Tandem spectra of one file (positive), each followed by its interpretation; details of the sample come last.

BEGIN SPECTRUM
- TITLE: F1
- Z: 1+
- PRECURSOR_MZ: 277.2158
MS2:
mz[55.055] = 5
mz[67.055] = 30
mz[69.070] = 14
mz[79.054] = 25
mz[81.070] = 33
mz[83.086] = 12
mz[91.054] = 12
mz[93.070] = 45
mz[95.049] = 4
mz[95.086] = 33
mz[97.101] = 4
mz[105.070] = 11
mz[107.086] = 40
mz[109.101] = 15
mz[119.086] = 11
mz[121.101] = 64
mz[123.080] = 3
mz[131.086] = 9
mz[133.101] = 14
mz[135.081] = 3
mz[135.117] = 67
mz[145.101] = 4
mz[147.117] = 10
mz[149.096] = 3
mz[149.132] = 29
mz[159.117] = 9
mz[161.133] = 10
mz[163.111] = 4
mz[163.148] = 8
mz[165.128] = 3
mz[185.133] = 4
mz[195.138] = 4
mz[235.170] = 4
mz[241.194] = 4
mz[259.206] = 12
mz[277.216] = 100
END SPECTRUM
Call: Ion formula C18H29O2+; adduct and structure open. RT = 3.5 min.
Fragment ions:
- 277.216 = C18H29O2+ (precursor)
- 259.206 = C18H27O+ (loss of H2O)
- 241.194 = C18H25+ (loss of 2 H2O)
- 235.170 = C15H23O2+ (loss of C3H6)
- 195.138 = C12H19O2+ (loss of C6H10)
- 165.128 = C11H17O+
- 163.148 = C12H19+
- 163.111 = C11H15O+
- 161.133 = C12H17+
- 159.117 = C12H15+
- 149.132 = C11H17+
- 149.096 = C10H13O+
- 147.117 = C11H15+
- 145.101 = C11H13+
- 135.117 = C10H15+
- 135.081 = C9H11O+
- 133.101 = C10H13+
- 131.086 = C10H11+
- 123.080 = C8H11O+
- 121.101 = C9H13+
- 119.086 = C9H11+
- 109.101 = C8H13+
- 107.086 = C8H11+
- 105.070 = C8H9+
- 97.101 = C7H13+
- 95.086 = C7H11+
- 95.049 = C6H7O+
- 93.070 = C7H9+
- 91.054 = C7H7+
- 83.086 = C6H11+
- 81.070 = C6H9+
- 79.054 = C6H7+
- 69.070 = C5H9+
- 67.055 = C5H7+
- 55.055 = C4H7+

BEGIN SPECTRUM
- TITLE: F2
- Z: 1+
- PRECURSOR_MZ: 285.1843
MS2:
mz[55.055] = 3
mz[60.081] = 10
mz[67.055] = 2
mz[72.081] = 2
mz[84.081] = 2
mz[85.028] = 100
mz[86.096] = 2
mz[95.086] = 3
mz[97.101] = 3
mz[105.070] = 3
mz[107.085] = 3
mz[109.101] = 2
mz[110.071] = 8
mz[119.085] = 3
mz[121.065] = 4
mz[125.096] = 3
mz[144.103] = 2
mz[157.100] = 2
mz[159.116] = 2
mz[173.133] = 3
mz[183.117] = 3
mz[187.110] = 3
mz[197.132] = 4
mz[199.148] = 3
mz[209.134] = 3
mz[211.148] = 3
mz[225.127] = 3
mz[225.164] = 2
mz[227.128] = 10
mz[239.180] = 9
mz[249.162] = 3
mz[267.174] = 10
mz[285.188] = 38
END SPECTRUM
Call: Ion formula C19H25O2+; adduct and structure open. RT = 3.5 min.
Structure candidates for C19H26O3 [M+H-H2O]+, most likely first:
- 0.20 formestane, CC12CCC3C(CCC4=C(O)C(=O)CCC43C)C1CCC2=O
- 0.04 CC12CCC3C(CC(=O)C4=CC(O)CCC43C)C1CCC2=O
- 0.04 CC12CCCC1C1C(=O)CC3CC(=O)CCC3(C)C1CC2=O
- 0.72 none of these
Fragment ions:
- 285.188 = C19H25O2+ (precursor)
- 267.174 = C19H23O+ (loss of H2O)
- 239.180 = C18H23+ (loss of CH2O2)
- 85.028 = C4H5O2+

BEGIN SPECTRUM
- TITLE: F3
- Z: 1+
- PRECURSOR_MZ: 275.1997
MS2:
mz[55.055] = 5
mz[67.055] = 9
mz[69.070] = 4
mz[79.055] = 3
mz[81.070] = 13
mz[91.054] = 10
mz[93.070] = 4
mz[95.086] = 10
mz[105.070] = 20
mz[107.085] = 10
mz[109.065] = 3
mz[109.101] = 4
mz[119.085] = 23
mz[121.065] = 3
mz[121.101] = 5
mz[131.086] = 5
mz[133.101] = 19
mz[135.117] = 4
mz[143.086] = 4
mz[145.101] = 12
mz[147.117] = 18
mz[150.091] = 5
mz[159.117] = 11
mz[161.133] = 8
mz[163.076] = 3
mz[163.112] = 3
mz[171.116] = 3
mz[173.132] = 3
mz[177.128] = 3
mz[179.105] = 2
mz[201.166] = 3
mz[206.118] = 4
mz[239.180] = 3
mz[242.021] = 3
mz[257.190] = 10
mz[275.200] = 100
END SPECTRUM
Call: Ion formula C18H27O2+; adduct and structure open. Likely class: Fatty Acyls. RT = 3.6 min.
Fragment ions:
- 275.200 = C18H27O2+ (precursor)
- 257.190 = C18H25O+ (loss of H2O)
- 239.180 = C18H23+ (loss of 2 H2O)
- 177.128 = C12H17O+ (loss of C6H10O)
- 173.132 = C13H17+
- 171.116 = C13H15+
- 163.112 = C11H15O+
- 163.076 = C10H11O2+
- 161.133 = C12H17+
- 159.117 = C12H15+
- 147.117 = C11H15+
- 145.101 = C11H13+
- 143.086 = C11H11+
- 135.117 = C10H15+
- 133.101 = C10H13+
- 131.086 = C10H11+
- 121.101 = C9H13+
- 121.065 = C8H9O+
- 119.085 = C9H11+
- 109.101 = C8H13+
- 109.065 = C7H9O+
- 107.085 = C8H11+
- 105.070 = C8H9+
- 95.086 = C7H11+
- 93.070 = C7H9+
- 91.054 = C7H7+
- 81.070 = C6H9+
- 79.055 = C6H7+
- 69.070 = C5H9+
- 67.055 = C5H7+
- 55.055 = C4H7+

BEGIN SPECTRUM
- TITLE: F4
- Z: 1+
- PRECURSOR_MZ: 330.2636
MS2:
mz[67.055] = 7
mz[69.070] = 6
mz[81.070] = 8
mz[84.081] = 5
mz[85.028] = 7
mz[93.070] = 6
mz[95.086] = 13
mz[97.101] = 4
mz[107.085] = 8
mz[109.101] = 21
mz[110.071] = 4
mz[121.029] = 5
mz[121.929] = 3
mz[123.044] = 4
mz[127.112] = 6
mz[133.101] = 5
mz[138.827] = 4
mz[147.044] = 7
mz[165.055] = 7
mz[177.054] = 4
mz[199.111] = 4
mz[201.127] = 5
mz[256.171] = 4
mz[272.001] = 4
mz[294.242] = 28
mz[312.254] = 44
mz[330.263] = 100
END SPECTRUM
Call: Ion formula C18H36NO4+; adduct and structure open. RT = 3.5 min.
Fragment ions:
- 330.263 = C18H36NO4+ (precursor)
- 312.254 = C18H34NO3+ (loss of H2O)
- 294.242 = C18H32NO2+ (loss of 2 H2O)
- 133.101 = C10H13+
- 127.112 = C8H15O+
- 123.044 = C7H7O2+
- 121.029 = C7H5O2+
- 109.101 = C8H13+
- 107.085 = C8H11+
- 97.101 = C7H13+
- 95.086 = C7H11+
- 93.070 = C7H9+
- 85.028 = C4H5O2+
- 84.081 = C5H10N+
- 81.070 = C6H9+
- 69.070 = C5H9+
- 67.055 = C5H7+

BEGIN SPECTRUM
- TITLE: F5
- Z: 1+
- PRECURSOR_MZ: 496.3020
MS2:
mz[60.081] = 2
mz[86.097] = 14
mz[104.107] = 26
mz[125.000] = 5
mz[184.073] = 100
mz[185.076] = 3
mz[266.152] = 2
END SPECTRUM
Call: [M+H]+ of PC 15:0, C23H46NO8P. RT = 3.6 min.
Fragment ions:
- 184.073 = C5H15NO4P+
- 125.000 = C2H6O4P+
- 104.107 = C5H14NO+
- 86.097 = C5H12N+

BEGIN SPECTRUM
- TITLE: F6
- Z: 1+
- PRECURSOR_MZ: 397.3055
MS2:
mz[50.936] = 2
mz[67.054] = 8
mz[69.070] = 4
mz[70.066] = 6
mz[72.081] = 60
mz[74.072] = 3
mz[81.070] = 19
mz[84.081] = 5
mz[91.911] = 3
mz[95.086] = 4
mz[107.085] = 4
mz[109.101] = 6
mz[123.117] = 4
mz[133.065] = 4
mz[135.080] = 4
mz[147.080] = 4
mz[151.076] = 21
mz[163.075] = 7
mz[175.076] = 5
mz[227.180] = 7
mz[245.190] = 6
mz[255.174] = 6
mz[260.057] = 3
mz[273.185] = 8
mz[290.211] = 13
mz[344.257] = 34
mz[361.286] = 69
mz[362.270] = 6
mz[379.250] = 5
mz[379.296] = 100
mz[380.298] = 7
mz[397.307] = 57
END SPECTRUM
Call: Likely formula C22H40N2O4 ([M+H]+, ion C22H41N2O4+). Likely class: Fatty Acyls. RT = 3.6 min.
Structure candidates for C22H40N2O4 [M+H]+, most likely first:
- 0.13 CCCCCC(O)C=CC1C(O)CC(=O)C1CCCCC(=O)NCCCCN (in silico)
- 0.87 none of these
Fragment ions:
- 397.307 = C22H41N2O4+ (precursor)
- 379.296 = C22H39N2O3+ (loss of H2O)
- 362.270 = C22H36NO3+ (loss of H2O + NH3)
- 361.286 = C22H37N2O2+ (loss of 2 H2O)
- 344.257 = C22H34NO2+ (loss of 2 H2O + NH3)
- 175.076 = C11H11O2+
- 163.075 = C10H11O2+
- 151.076 = C9H11O2+
- 135.080 = C9H11O+
- 123.117 = C9H15+
- 109.101 = C8H13+
- 95.086 = C7H11+
- 84.081 = C5H10N+
- 81.070 = C6H9+
- 72.081 = C4H10N+
- 70.066 = C4H8N+
- 69.070 = C5H9+
- 67.054 = C5H7+

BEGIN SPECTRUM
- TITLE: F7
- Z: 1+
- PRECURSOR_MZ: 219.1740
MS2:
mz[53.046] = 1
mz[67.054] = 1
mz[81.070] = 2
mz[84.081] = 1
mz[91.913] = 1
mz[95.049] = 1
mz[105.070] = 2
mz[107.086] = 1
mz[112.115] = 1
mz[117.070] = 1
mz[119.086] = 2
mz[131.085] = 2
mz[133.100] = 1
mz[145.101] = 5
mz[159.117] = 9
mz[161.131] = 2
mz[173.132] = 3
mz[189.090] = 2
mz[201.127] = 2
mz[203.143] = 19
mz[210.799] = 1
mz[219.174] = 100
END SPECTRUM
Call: Ion formula C15H23O+; adduct and structure open. RT = 3.6 min.
Fragment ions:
- 219.174 = C15H23O+ (precursor)
- 203.143 = C14H19O+ (loss of CH4)
- 173.132 = C13H17+ (loss of C2H6O)
- 159.117 = C12H15+ (loss of C3H8O)
- 145.101 = C11H13+ (loss of C4H10O)
- 133.100 = C10H13+ (loss of C5H10O)
- 131.085 = C10H11+ (loss of C5H12O)
- 119.086 = C9H11+
- 117.070 = C9H9+
- 107.086 = C8H11+
- 105.070 = C8H9+
- 95.049 = C6H7O+
- 81.070 = C6H9+
- 67.054 = C5H7+

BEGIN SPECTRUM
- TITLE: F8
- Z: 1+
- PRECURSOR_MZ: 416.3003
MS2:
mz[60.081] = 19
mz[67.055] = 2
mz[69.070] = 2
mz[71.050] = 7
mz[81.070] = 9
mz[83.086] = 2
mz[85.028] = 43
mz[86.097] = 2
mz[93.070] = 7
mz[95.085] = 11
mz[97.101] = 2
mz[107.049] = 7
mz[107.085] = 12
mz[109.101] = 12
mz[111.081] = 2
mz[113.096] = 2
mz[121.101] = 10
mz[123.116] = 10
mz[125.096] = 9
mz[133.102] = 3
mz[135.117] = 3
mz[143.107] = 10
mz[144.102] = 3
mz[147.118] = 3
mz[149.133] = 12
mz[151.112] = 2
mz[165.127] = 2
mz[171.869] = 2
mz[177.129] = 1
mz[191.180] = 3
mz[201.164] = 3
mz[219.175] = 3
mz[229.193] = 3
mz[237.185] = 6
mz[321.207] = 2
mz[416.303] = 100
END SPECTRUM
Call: Lipid: CAR 15:1;O2 (C22H41NO6, [M+H]+). RT = 3.6 min.
Fragment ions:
- 416.303 = C22H42NO6+ (precursor)
- 321.207 = C19H29O4+ (loss of C3H13NO2)
- 237.185 = C15H25O2+
- 219.175 = C15H23O+
- 201.164 = C15H21+
- 191.180 = C14H23+
- 165.127 = C11H17O+
- 149.133 = C11H17+
- 144.102 = C7H14NO2+
- 143.107 = C8H15O2+
- 135.117 = C10H15+
- 133.102 = C10H13+
- 125.096 = C8H13O+
- 123.116 = C9H15+
- 121.101 = C9H13+
- 113.096 = C7H13O+
- 109.101 = C8H13+
- 107.085 = C8H11+
- 107.049 = C7H7O+
- 97.101 = C7H13+
- 95.085 = C7H11+
- 93.070 = C7H9+
- 86.097 = C5H12N+
- 85.028 = C4H5O2+
- 83.086 = C6H11+
- 81.070 = C6H9+
- 71.050 = C4H7O+
- 69.070 = C5H9+
- 67.055 = C5H7+
- 60.081 = C3H10N+

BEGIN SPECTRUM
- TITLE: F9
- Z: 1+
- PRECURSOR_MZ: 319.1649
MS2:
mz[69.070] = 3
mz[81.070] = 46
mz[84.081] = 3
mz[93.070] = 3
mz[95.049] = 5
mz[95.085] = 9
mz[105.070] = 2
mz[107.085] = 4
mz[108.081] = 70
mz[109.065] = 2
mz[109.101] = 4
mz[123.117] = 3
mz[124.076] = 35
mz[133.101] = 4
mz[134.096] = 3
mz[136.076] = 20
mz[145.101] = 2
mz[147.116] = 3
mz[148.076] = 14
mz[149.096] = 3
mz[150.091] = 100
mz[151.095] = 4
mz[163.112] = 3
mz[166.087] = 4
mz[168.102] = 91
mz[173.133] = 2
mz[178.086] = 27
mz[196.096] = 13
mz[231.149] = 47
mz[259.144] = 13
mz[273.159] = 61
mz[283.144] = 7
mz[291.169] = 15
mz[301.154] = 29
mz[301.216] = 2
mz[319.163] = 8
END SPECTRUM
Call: Likely formula C17H22N2O4 ([M+H]+, ion C17H23N2O4+). RT = 3.6 min.
Fragment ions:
- 319.163 = C17H23N2O4+ (precursor)
- 301.154 = C17H21N2O3+ (loss of H2O)
- 283.144 = C17H19N2O2+ (loss of 2 H2O)
- 273.159 = C16H21N2O2+ (loss of CH2O2)
- 259.144 = C15H19N2O2+ (loss of C2H4O2)
- 231.149 = C14H19N2O+ (loss of C3H4O3)
- 196.096 = C10H14NO3+
- 178.086 = C10H12NO2+
- 168.102 = C9H14NO2+
- 150.091 = C9H12NO+
- 148.076 = C9H10NO+
- 136.076 = C8H10NO+
- 124.076 = C7H10NO+
- 108.081 = C7H10N+
- 95.085 = C7H11+
- 95.049 = C6H7O+
- 81.070 = C6H9+

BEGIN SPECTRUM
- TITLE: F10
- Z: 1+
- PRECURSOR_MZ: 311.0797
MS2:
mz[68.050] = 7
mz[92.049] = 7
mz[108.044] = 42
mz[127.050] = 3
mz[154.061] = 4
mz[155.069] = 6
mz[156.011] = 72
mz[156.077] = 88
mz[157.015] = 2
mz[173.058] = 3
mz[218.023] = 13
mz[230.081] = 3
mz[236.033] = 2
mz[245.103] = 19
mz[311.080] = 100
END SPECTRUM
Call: [M+H]+ of Sulfadimethoxine (C12H14N4O4S); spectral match. COc1cc(NS(=O)(=O)c2ccc(N)cc2)nc(OC)n1 The spectrum does not separate it from Sulfadoxine (COc1ncnc(NS(=O)(=O)c2ccc(N)cc2)c1OC). Class: Benzene and substituted derivatives. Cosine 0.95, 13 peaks. RT = 3.6 min.
Fragment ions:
- 311.080 = C12H15N4O4S+ (precursor)
- 245.103 = C12H13N4O2+ (loss of H2O2S)
- 218.023 = C6H8N3O4S+ (loss of C6H7N)
- 156.077 = C6H10N3O2+
- 156.011 = C6H6NO2S+
- 154.061 = C6H8N3O2+
- 127.050 = C5H7N2O2+
- 108.044 = C6H6NO+
- 92.049 = C6H6N+

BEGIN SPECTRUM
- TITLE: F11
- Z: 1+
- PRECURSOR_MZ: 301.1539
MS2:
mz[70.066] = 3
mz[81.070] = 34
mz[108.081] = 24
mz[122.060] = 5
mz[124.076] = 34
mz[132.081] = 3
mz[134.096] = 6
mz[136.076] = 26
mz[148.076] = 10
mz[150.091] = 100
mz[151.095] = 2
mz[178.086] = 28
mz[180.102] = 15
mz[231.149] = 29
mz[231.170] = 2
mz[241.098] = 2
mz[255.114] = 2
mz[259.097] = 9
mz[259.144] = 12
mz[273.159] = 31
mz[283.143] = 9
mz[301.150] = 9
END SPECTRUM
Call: Tentative composition C17H21N2O3+. Co-elutes with F9, which gives this ion as a fragment: possibly formed in the source. RT = 3.5 min.
Fragment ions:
- 283.143 = C17H19N2O2+ (loss of H2O)
- 273.159 = C16H21N2O2+ (loss of CO)
- 259.144 = C15H19N2O2+ (loss of C2H2O)
- 231.149 = C14H19N2O+ (loss of C3H2O2)
- 180.102 = C10H14NO2+
- 178.086 = C10H12NO2+
- 150.091 = C9H12NO+
- 148.076 = C9H10NO+
- 136.076 = C8H10NO+
- 134.096 = C9H12N+
- 124.076 = C7H10NO+
- 122.060 = C7H8NO+
- 108.081 = C7H10N+
- 81.070 = C6H9+

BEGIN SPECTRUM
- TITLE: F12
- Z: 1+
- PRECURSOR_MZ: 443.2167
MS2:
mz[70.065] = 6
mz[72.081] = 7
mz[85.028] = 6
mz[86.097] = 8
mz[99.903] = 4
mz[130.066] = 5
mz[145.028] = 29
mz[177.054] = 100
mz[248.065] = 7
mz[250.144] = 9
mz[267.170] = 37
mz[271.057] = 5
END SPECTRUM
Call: Ion formula C24H31N2O6+; adduct and structure open. Likely class: Cinnamic acids and derivatives. RT = 3.6 min.
Fragment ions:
- 267.170 = C14H23N2O3+
- 250.144 = C14H20NO3+
- 177.054 = C10H9O3+
- 145.028 = C9H5O2+
- 130.066 = C9H8N+
- 86.097 = C5H12N+
- 85.028 = C4H5O2+
- 72.081 = C4H10N+
- 70.065 = C4H8N+

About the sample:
Species: Mus musculus
Acquired on: Q Exactive
Sample metadata: setting: normal light:dark cycle; treatment: heat-killed Mycobacterium vaccae immunization (vs vehicle); method: C18 reverse phase, positive mode, Q Exactive; time: day 48; material: feces; latitude and longitude as deposited: 40.10 N, 107.25 W; social defeat: SHC; strain: C57BL/6N
Title: ONR Primary - Stool
